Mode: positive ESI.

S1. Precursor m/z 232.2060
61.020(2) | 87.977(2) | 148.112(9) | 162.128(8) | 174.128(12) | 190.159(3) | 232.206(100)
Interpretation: The ion is C16H26N+. RT 551 s.
Peak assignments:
  148.112: C10H14N+ (C6H12 lost)
  162.128: C11H16N+ (C5H10 lost)
  174.128: C12H16N+ (C4H10 lost)
  190.159: C13H20N+ (C3H6 lost)
  232.206: C16H26N+ (precursor)

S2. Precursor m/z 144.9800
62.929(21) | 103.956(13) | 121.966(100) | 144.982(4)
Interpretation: No confident match or formula. RT 545 s.

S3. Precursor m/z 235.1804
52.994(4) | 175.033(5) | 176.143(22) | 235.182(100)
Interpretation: Likely formula C14H22N2O ([M+H]+, ion C14H23N2O+). RT 526 s.
Peak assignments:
  176.143: C12H18N+ (C2H5NO lost)
  235.182: C14H23N2O+ (precursor)

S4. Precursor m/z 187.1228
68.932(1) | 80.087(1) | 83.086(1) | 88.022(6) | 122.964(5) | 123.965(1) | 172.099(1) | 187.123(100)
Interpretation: No annotation. RT 525 s.

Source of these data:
Sample origin: Rattus
Acquired on: Q Exactive
Preparation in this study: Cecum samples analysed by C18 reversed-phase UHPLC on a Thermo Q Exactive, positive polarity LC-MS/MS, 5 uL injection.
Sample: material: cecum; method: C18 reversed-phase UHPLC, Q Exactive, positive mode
Study: SEED - Rat Cecum
